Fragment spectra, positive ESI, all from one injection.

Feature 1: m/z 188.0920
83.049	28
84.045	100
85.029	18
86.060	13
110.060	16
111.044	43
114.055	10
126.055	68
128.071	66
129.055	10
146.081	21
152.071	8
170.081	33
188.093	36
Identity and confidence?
Composition C8H14NO4+; not identified further. Possibly formed in the source. Retention time: 1.1 min.
Assigned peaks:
  m/z 188.093 C8H14NO4+ precursor
  m/z 170.081 C8H12NO3+ (loss of H2O)
  m/z 152.071 C8H10NO2+ (loss of 2 H2O)
  m/z 146.081 C6H12NO3+ (loss of C2H2O)
  m/z 129.055 C6H9O3+ (loss of C2H5NO)
  m/z 128.071 C6H10NO2+ (loss of C2H4O2)
  m/z 126.055 C6H8NO2+ (loss of C2H6O2)
  m/z 114.055 C5H8NO2+ (loss of C3H6O2)
  m/z 111.044 C6H7O2+ (loss of C2H7NO2)
  m/z 110.060 C6H8NO+ (loss of C2H6O3)
  m/z 86.060 C4H8NO+
  m/z 85.029 C4H5O2+
  m/z 84.045 C4H6NO+
  m/z 83.049 C5H7O+

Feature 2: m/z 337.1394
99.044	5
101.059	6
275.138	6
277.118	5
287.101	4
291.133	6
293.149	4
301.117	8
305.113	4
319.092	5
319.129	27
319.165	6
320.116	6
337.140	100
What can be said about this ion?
Composition C16H21N2O6+; not identified further. Retention time: 2.3 min.
Assigned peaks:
  m/z 337.140 C16H21N2O6+ precursor
  m/z 319.129 C16H19N2O5+ (loss of H2O)
  m/z 305.113 C15H17N2O5+ (loss of CH4O)
  m/z 293.149 C15H21N2O4+ (loss of CO2)
  m/z 291.133 C15H19N2O4+ (loss of CH2O2)
  m/z 277.118 C14H17N2O4+ (loss of C2H4O2)
  m/z 275.138 C15H19N2O3+ (loss of CH2O3)
  m/z 101.059 C5H9O2+
  m/z 99.044 C5H7O2+

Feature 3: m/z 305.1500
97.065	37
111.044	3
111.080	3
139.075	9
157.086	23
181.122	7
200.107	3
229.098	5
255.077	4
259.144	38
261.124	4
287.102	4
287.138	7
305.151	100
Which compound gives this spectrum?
Composition C16H21N2O4+; not identified further. Retention time: 2.6 min.
Assigned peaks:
  m/z 305.151 C16H21N2O4+ precursor
  m/z 261.124 C14H17N2O3+ (loss of C2H4O)
  m/z 259.144 C15H19N2O2+ (loss of CH2O2)
  m/z 229.098 C13H13N2O2+ (loss of C3H8O2)
  m/z 200.107 C13H14NO+
  m/z 181.122 C11H17O2+
  m/z 157.086 C8H13O3+
  m/z 139.075 C8H11O2+
  m/z 111.080 C7H11O+
  m/z 111.044 C6H7O2+
  m/z 97.065 C6H9O+

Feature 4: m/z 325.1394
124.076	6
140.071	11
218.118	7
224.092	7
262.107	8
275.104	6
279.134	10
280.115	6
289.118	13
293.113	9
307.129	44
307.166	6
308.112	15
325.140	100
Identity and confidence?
Composition C15H21N2O6+; not identified further. Retention time: 2.6 min.
Assigned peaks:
  m/z 325.140 C15H21N2O6+ precursor
  m/z 307.129 C15H19N2O5+ (loss of H2O)
  m/z 293.113 C14H17N2O5+ (loss of CH4O)
  m/z 289.118 C15H17N2O4+ (loss of 2 H2O)
  m/z 279.134 C14H19N2O4+ (loss of CH2O2)
  m/z 275.104 C14H15N2O4+ (loss of CH6O2)
  m/z 262.107 C14H16NO4+ (loss of CH5NO2)
  m/z 224.092 C11H14NO4+
  m/z 218.118 C13H16NO2+
  m/z 140.071 C7H10NO2+
  m/z 124.076 C7H10NO+

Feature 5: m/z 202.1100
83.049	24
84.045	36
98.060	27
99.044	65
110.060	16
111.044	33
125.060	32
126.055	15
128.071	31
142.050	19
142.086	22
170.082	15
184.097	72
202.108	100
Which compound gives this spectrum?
Composition C9H16NO4+; not identified further. Retention time: 1.3 min.
Assigned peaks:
  m/z 202.108 C9H16NO4+ precursor
  m/z 184.097 C9H14NO3+ (loss of H2O)
  m/z 170.082 C8H12NO3+ (loss of CH4O)
  m/z 142.086 C7H12NO2+ (loss of C2H4O2)
  m/z 142.050 C6H8NO3+ (loss of C3H8O)
  m/z 128.071 C6H10NO2+ (loss of C3H6O2)
  m/z 126.055 C6H8NO2+ (loss of C3H8O2)
  m/z 125.060 C7H9O2+ (loss of C2H7NO2)
  m/z 111.044 C6H7O2+ (loss of C3H9NO2)
  m/z 110.060 C6H8NO+ (loss of C3H8O3)
  m/z 99.044 C5H7O2+
  m/z 98.060 C5H8NO+
  m/z 84.045 C4H6NO+
  m/z 83.049 C5H7O+

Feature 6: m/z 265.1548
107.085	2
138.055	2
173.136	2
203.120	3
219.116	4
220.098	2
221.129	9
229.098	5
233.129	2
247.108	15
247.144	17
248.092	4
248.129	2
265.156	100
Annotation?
Composition C14H21N2O3+; not identified further. Retention time: 2.6 min.
Assigned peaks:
  m/z 265.156 C14H21N2O3+ precursor
  m/z 248.129 C14H18NO3+ (loss of NH3)
  m/z 247.144 C14H19N2O2+ (loss of H2O)
  m/z 233.129 C13H17N2O2+ (loss of CH4O)
  m/z 221.129 C12H17N2O2+ (loss of C2H4O)
  m/z 138.055 C7H8NO2+
  m/z 107.085 C8H11+

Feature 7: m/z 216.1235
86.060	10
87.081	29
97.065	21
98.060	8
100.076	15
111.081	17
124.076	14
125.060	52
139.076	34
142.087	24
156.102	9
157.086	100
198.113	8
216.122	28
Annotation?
Composition C10H18NO4+; not identified further. Retention time: 2.7 min.
Assigned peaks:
  m/z 216.122 C10H18NO4+ precursor
  m/z 198.113 C10H16NO3+ (loss of H2O)
  m/z 157.086 C8H13O3+ (loss of C2H5NO)
  m/z 156.102 C8H14NO2+ (loss of C2H4O2)
  m/z 142.087 C7H12NO2+ (loss of C3H6O2)
  m/z 139.076 C8H11O2+ (loss of C2H7NO2)
  m/z 125.060 C7H9O2+ (loss of C3H9NO2)
  m/z 124.076 C7H10NO+ (loss of C3H8O3)
  m/z 111.081 C7H11O+
  m/z 100.076 C5H10NO+
  m/z 98.060 C5H8NO+
  m/z 97.065 C6H9O+
  m/z 87.081 C5H11O+
  m/z 86.060 C4H8NO+

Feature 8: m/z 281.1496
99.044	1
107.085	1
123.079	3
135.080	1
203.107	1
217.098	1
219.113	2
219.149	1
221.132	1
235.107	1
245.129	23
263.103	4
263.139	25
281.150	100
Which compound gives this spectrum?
Composition C14H21N2O4+; not identified further. Retention time: 1.8 min.
Assigned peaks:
  m/z 281.150 C14H21N2O4+ precursor
  m/z 263.139 C14H19N2O3+ (loss of H2O)
  m/z 245.129 C14H17N2O2+ (loss of 2 H2O)
  m/z 235.107 C12H15N2O3+ (loss of C2H6O)
  m/z 219.149 C13H19N2O+ (loss of CH2O3)
  m/z 219.113 C12H15N2O2+ (loss of C2H6O2)
  m/z 203.107 C13H15O2+ (loss of CH6N2O2)
Chance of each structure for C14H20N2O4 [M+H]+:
  NCCCC(NC(Cc1ccccc1)C(=O)O)C(=O)O, p=16%
  2,5-bis(propylamino)terephthalic acid, CCCNc1cc(C(=O)O)c(NCCC)cc1C(=O)O, p=9%
  not listed, p=75%

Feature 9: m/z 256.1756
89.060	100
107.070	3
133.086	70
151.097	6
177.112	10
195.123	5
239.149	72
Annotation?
Best structure, with high confidence: pentaethylene glycol, OCCOCCOCCOCCOCCO (C10H22O6, [M+NH4]+). Retention time: 2.4 min.
Assigned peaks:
  m/z 239.149 C10H23O6+ (loss of NH3)
  m/z 195.123 C8H19O5+ (loss of C2H7NO)
  m/z 177.112 C8H17O4+ (loss of C2H9NO2)
  m/z 151.097 C6H15O4+
  m/z 133.086 C6H13O3+
  m/z 89.060 C4H9O2+
Chance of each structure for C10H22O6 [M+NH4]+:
  pentaethylene glycol, OCCOCCOCCOCCOCCO, p=91%
  not listed, p=9%

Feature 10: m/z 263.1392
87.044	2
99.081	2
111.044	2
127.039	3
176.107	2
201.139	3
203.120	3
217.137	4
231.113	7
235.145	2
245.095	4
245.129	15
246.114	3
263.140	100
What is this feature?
Composition C14H19N2O3+; not identified further. Retention time: 2.7 min.
Assigned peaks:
  m/z 263.140 C14H19N2O3+ precursor
  m/z 246.114 C14H16NO3+ (loss of NH3)
  m/z 245.129 C14H17N2O2+ (loss of H2O)
  m/z 235.145 C13H19N2O2+ (loss of CO)
  m/z 231.113 C13H15N2O2+ (loss of CH4O)
  m/z 201.139 C13H17N2+ (loss of CH2O3)
  m/z 176.107 C11H14NO+ (loss of C3H5NO2)
  m/z 127.039 C6H7O3+
  m/z 111.044 C6H7O2+
  m/z 99.081 C6H11O+
  m/z 87.044 C4H7O2+

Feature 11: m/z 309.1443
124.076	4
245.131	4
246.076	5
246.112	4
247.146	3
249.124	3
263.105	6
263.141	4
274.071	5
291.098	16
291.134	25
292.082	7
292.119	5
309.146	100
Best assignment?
Composition C15H21N2O5+; not identified further. Retention time: 2.3 min.
Assigned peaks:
  m/z 309.146 C15H21N2O5+ precursor
  m/z 291.134 C15H19N2O4+ (loss of H2O)
  m/z 249.124 C13H17N2O3+ (loss of C2H4O2)
  m/z 246.112 C14H16NO3+ (loss of CH5NO2)
  m/z 246.076 C13H12NO4+ (loss of C2H9NO)
  m/z 124.076 C7H10NO+

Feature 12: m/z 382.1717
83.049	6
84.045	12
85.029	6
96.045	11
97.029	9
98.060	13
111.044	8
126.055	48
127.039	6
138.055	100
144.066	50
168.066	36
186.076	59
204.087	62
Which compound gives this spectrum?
Likely formula C15H27NO10 ([M+H]+, ion C15H28NO10+). Retention time: 1.1 min.
Assigned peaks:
  m/z 204.087 C8H14NO5+
  m/z 186.076 C8H12NO4+
  m/z 168.066 C8H10NO3+
  m/z 144.066 C6H10NO3+
  m/z 138.055 C7H8NO2+
  m/z 127.039 C6H7O3+
  m/z 126.055 C6H8NO2+
  m/z 111.044 C6H7O2+
  m/z 98.060 C5H8NO+
  m/z 97.029 C5H5O2+
  m/z 96.045 C5H6NO+
  m/z 85.029 C4H5O2+
  m/z 84.045 C4H6NO+
  m/z 83.049 C5H7O+

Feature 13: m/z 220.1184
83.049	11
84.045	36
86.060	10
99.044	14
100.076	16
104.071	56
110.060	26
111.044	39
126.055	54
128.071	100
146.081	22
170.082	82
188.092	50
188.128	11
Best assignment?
Composition C9H18NO5+; not identified further. Retention time: 1.3 min.
Assigned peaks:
  m/z 188.092 C8H14NO4+ (loss of CH4O)
  m/z 170.082 C8H12NO3+ (loss of CH6O2)
  m/z 146.081 C6H12NO3+ (loss of C3H6O2)
  m/z 128.071 C6H10NO2+ (loss of C3H8O3)
  m/z 126.055 C6H8NO2+ (loss of C3H10O3)
  m/z 111.044 C6H7O2+
  m/z 110.060 C6H8NO+
  m/z 104.071 C4H10NO2+
  m/z 100.076 C5H10NO+
  m/z 99.044 C5H7O2+
  m/z 86.060 C4H8NO+
  m/z 84.045 C4H6NO+
  m/z 83.049 C5H7O+

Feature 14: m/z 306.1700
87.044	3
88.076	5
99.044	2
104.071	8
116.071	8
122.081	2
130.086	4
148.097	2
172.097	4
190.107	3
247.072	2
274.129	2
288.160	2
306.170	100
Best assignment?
Likely formula C17H23NO4 ([M+H]+, ion C17H24NO4+). Retention time: 2.0 min.
Assigned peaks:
  m/z 306.170 C17H24NO4+ precursor
  m/z 288.160 C17H22NO3+ (loss of H2O)
  m/z 190.107 C8H16NO4+
  m/z 172.097 C8H14NO3+
  m/z 148.097 C6H14NO3+
  m/z 130.086 C6H12NO2+
  m/z 122.081 C4H12NO3+
  m/z 116.071 C5H10NO2+
  m/z 104.071 C4H10NO2+
  m/z 99.044 C5H7O2+
  m/z 88.076 C4H10NO+
  m/z 87.044 C4H7O2+

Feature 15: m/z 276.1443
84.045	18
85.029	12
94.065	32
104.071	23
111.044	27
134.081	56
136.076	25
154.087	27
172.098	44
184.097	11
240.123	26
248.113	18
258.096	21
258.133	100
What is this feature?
Composition C12H22NO6+; not identified further. Retention time: 1.2 min.
Assigned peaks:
  m/z 258.133 C12H20NO5+ (loss of H2O)
  m/z 248.113 C10H18NO6+ (loss of C2H4)
  m/z 240.123 C12H18NO4+ (loss of 2 H2O)
  m/z 184.097 C9H14NO3+ (loss of C3H8O3)
  m/z 172.098 C8H14NO3+
  m/z 154.087 C8H12NO2+
  m/z 136.076 C8H10NO+
  m/z 134.081 C5H12NO3+
  m/z 111.044 C6H7O2+
  m/z 104.071 C4H10NO2+
  m/z 94.065 C6H8N+
  m/z 85.029 C4H5O2+
  m/z 84.045 C4H6NO+

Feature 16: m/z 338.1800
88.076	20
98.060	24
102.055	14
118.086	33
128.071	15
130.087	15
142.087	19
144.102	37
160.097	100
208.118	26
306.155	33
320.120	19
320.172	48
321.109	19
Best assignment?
Likely formula C14H27NO8 ([M+H]+, ion C14H28NO8+). Retention time: 1.3 min.
Assigned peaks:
  m/z 320.172 C14H26NO7+ (loss of H2O)
  m/z 306.155 C13H24NO7+ (loss of CH4O)
  m/z 208.118 C8H18NO5+
  m/z 160.097 C7H14NO3+
  m/z 144.102 C7H14NO2+
  m/z 142.087 C7H12NO2+
  m/z 130.087 C6H12NO2+
  m/z 128.071 C6H10NO2+
  m/z 118.086 C5H12NO2+
  m/z 102.055 C4H8NO2+
  m/z 98.060 C5H8NO+
  m/z 88.076 C4H10NO+

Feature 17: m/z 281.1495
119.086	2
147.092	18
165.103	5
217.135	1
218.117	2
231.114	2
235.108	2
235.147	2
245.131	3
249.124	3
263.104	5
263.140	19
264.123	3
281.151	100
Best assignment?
Composition C14H21N2O4+; not identified further. Retention time: 2.8 min.
Assigned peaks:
  m/z 281.151 C14H21N2O4+ precursor
  m/z 264.123 C14H18NO4+ (loss of NH3)
  m/z 263.140 C14H19N2O3+ (loss of H2O)
  m/z 249.124 C13H17N2O3+ (loss of CH4O)
  m/z 235.108 C12H15N2O3+ (loss of C2H6O)
  m/z 231.114 C13H15N2O2+ (loss of CH6O2)
  m/z 218.117 C13H16NO2+ (loss of CH5NO2)
  m/z 217.135 C13H17N2O+ (loss of CH2O2 + H2O)
  m/z 165.103 C9H13N2O+
  m/z 147.092 C9H11N2+
  m/z 119.086 C9H11+

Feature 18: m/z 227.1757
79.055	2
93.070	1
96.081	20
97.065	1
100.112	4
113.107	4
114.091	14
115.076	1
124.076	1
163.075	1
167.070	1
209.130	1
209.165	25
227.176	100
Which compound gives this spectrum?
Composition C12H23N2O2+; not identified further. Retention time: 2.5 min.
Assigned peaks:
  m/z 227.176 C12H23N2O2+ precursor
  m/z 209.165 C12H21N2O+ (loss of H2O)
  m/z 114.091 C6H12NO+
  m/z 113.107 C6H13N2+
  m/z 100.112 C6H14N+
  m/z 97.065 C6H9O+
  m/z 96.081 C6H10N+
  m/z 79.055 C6H7+

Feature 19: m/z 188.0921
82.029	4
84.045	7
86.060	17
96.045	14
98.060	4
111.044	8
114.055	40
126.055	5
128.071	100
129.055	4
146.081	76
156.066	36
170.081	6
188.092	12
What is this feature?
Composition C8H14NO4+; not identified further. Likely class: Organooxygen compounds. Retention time: 1.5 min.
Assigned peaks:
  m/z 188.092 C8H14NO4+ precursor
  m/z 170.081 C8H12NO3+ (loss of H2O)
  m/z 156.066 C7H10NO3+ (loss of CH4O)
  m/z 146.081 C6H12NO3+ (loss of C2H2O)
  m/z 129.055 C6H9O3+ (loss of C2H5NO)
  m/z 128.071 C6H10NO2+ (loss of C2H4O2)
  m/z 126.055 C6H8NO2+ (loss of C2H6O2)
  m/z 114.055 C5H8NO2+ (loss of C3H6O2)
  m/z 111.044 C6H7O2+ (loss of C2H7NO2)
  m/z 96.045 C5H6NO+ (loss of C3H8O3)
  m/z 86.060 C4H8NO+
  m/z 84.045 C4H6NO+
  m/z 82.029 C4H4NO+

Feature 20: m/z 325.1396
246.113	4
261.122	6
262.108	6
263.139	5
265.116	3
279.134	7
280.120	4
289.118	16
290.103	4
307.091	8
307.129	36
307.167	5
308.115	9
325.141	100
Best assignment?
Composition C15H21N2O6+; not identified further. Retention time: 2.0 min.
Assigned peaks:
  m/z 325.141 C15H21N2O6+ precursor
  m/z 307.129 C15H19N2O5+ (loss of H2O)
  m/z 290.103 C15H16NO5+ (loss of H2O + NH3)
  m/z 289.118 C15H17N2O4+ (loss of 2 H2O)
  m/z 279.134 C14H19N2O4+ (loss of CH2O2)
  m/z 263.139 C14H19N2O3+ (loss of CH2O3)
  m/z 262.108 C14H16NO4+ (loss of CH5NO2)
  m/z 246.113 C14H16NO3+ (loss of CH5NO3)

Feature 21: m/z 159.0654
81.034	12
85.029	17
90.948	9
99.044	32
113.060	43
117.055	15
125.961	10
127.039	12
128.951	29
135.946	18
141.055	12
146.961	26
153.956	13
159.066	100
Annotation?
Composition C7H11O4+; not identified further. Possibly formed in the source. Retention time: 2.1 min.
Assigned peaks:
  m/z 159.066 C7H11O4+ precursor
  m/z 141.055 C7H9O3+ (loss of H2O)
  m/z 127.039 C6H7O3+ (loss of CH4O)
  m/z 117.055 C5H9O3+ (loss of C2H2O)
  m/z 113.060 C6H9O2+ (loss of CH2O2)
  m/z 99.044 C5H7O2+ (loss of C2H4O2)
  m/z 85.029 C4H5O2+ (loss of C3H6O2)
  m/z 81.034 C5H5O+ (loss of C2H6O3)

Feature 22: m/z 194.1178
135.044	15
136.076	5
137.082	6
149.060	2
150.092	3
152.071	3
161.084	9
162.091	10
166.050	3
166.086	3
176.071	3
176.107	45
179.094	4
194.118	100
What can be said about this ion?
Likely formula C11H15NO2 ([M+H]+, ion C11H16NO2+). Retention time: 2.8 min.
Assigned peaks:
  m/z 194.118 C11H16NO2+ precursor
  m/z 176.107 C11H14NO+ (loss of H2O)
  m/z 166.086 C9H12NO2+ (loss of C2H4)
  m/z 162.091 C10H12NO+ (loss of CH4O)
  m/z 161.084 C10H11NO+•
  m/z 152.071 C8H10NO2+ (loss of C3H6)
  m/z 150.092 C9H12NO+ (loss of C2H4O)
  m/z 149.060 C9H9O2+ (loss of C2H7N)
  m/z 136.076 C8H10NO+ (loss of C3H6O)
  m/z 135.044 C8H7O2+ (loss of C3H9N)

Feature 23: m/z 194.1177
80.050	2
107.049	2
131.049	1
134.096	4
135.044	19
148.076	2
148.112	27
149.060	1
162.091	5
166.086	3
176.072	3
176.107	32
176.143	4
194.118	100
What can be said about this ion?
Likely formula C11H15NO2 ([M+H]+, ion C11H16NO2+). Retention time: 2.2 min.
Assigned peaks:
  m/z 194.118 C11H16NO2+ precursor
  m/z 176.107 C11H14NO+ (loss of H2O)
  m/z 166.086 C9H12NO2+ (loss of C2H4)
  m/z 162.091 C10H12NO+ (loss of CH4O)
  m/z 149.060 C9H9O2+ (loss of C2H7N)
  m/z 148.112 C10H14N+ (loss of CH2O2)
  m/z 148.076 C9H10NO+ (loss of C2H6O)
  m/z 135.044 C8H7O2+ (loss of C3H9N)
  m/z 134.096 C9H12N+ (loss of C2H4O2)
  m/z 131.049 C9H7O+ (loss of C2H9NO)
  m/z 107.049 C7H7O+ (loss of C4H9NO)
  m/z 80.050 C5H6N+

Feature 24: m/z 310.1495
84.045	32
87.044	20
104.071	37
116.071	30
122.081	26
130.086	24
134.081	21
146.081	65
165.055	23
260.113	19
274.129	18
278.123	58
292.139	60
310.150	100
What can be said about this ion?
Composition C12H24NO8+; not identified further. Retention time: 0.9 min.
Assigned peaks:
  m/z 310.150 C12H24NO8+ precursor
  m/z 292.139 C12H22NO7+ (loss of H2O)
  m/z 278.123 C11H20NO7+ (loss of CH4O)
  m/z 274.129 C12H20NO6+ (loss of 2 H2O)
  m/z 260.113 C11H18NO6+ (loss of CH6O2)
  m/z 165.055 C9H9O3+
  m/z 146.081 C6H12NO3+
  m/z 134.081 C5H12NO3+
  m/z 130.086 C6H12NO2+
  m/z 122.081 C4H12NO3+
  m/z 116.071 C5H10NO2+
  m/z 104.071 C4H10NO2+
  m/z 87.044 C4H7O2+
  m/z 84.045 C4H6NO+

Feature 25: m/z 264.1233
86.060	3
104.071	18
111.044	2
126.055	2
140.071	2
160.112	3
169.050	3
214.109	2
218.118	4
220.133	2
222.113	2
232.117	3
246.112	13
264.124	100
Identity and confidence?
Composition C14H18NO4+; not identified further. Retention time: 2.0 min.
Assigned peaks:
  m/z 264.124 C14H18NO4+ precursor
  m/z 246.112 C14H16NO3+ (loss of H2O)
  m/z 222.113 C12H16NO3+ (loss of C2H2O)
  m/z 220.133 C13H18NO2+ (loss of CO2)
  m/z 218.118 C13H16NO2+ (loss of CH2O2)
  m/z 169.050 C8H9O4+ (loss of C6H9N)
  m/z 160.112 C11H14N+
  m/z 140.071 C7H10NO2+
  m/z 126.055 C6H8NO2+
  m/z 111.044 C6H7O2+
  m/z 104.071 C4H10NO2+
  m/z 86.060 C4H8NO+

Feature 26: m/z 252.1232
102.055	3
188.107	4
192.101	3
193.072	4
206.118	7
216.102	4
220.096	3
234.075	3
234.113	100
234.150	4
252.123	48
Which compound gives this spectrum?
Likely formula C13H17NO4 ([M+H]+, ion C13H18NO4+). Retention time: 2.3 min.
Assigned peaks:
  m/z 252.123 C13H18NO4+ precursor
  m/z 234.113 C13H16NO3+ (loss of H2O)
  m/z 216.102 C13H14NO2+ (loss of 2 H2O)
  m/z 206.118 C12H16NO2+ (loss of CH2O2)

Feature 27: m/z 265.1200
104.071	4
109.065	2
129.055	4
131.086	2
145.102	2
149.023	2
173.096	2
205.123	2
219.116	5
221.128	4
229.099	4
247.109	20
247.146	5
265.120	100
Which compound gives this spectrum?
Composition C13H17N2O4+; not identified further. Retention time: 1.9 min.
Assigned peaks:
  m/z 265.120 C13H17N2O4+ precursor
  m/z 247.109 C13H15N2O3+ (loss of H2O)
  m/z 221.128 C12H17N2O2+ (loss of CO2)
  m/z 173.096 C12H13O+ (loss of CH4N2O3)
  m/z 149.023 C8H5O3+
  m/z 145.102 C11H13+
  m/z 131.086 C10H11+
  m/z 129.055 C6H9O3+
  m/z 109.065 C7H9O+
  m/z 104.071 C4H10NO2+

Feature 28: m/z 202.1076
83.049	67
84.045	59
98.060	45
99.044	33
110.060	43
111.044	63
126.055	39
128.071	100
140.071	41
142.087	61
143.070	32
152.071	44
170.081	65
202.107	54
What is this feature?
Composition C9H16NO4+; not identified further. Retention time: 2.0 min.
Assigned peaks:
  m/z 202.107 C9H16NO4+ precursor
  m/z 170.081 C8H12NO3+ (loss of CH4O)
  m/z 152.071 C8H10NO2+ (loss of CH6O2)
  m/z 143.070 C7H11O3+ (loss of C2H5NO)
  m/z 142.087 C7H12NO2+ (loss of C2H4O2)
  m/z 140.071 C7H10NO2+ (loss of C2H6O2)
  m/z 128.071 C6H10NO2+ (loss of C3H6O2)
  m/z 126.055 C6H8NO2+ (loss of C3H8O2)
  m/z 111.044 C6H7O2+ (loss of C3H9NO2)
  m/z 110.060 C6H8NO+ (loss of C3H8O3)
  m/z 99.044 C5H7O2+
  m/z 98.060 C5H8NO+
  m/z 84.045 C4H6NO+
  m/z 83.049 C5H7O+

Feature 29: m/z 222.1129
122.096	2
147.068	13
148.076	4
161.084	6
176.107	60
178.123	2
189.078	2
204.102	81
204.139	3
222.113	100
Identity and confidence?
Likely formula C12H15NO3 ([M+H]+, ion C12H16NO3+). Retention time: 2.5 min.
Assigned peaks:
  m/z 222.113 C12H16NO3+ precursor
  m/z 204.102 C12H14NO2+ (loss of H2O)
  m/z 176.107 C11H14NO+ (loss of CH2O2)
  m/z 148.076 C9H10NO+ (loss of C3H6O2)
  m/z 147.068 C9H9NO+•

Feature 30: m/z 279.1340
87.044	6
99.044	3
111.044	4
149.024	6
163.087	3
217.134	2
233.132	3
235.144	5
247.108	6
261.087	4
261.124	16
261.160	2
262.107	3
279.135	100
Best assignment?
Composition C14H19N2O4+; not identified further. Retention time: 2.5 min.
Assigned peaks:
  m/z 279.135 C14H19N2O4+ precursor
  m/z 261.124 C14H17N2O3+ (loss of H2O)
  m/z 247.108 C13H15N2O3+ (loss of CH4O)
  m/z 235.144 C13H19N2O2+ (loss of CO2)
  m/z 217.134 C13H17N2O+ (loss of CH2O3)
  m/z 163.087 C9H11N2O+
  m/z 149.024 C8H5O3+
  m/z 111.044 C6H7O2+
  m/z 99.044 C5H7O2+
  m/z 87.044 C4H7O2+

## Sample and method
Source given for the study: environmental samples
Instrument: Q Exactive
Extract: solid-phase extraction (PPL)
Setting: coral reef, Moorea
Material: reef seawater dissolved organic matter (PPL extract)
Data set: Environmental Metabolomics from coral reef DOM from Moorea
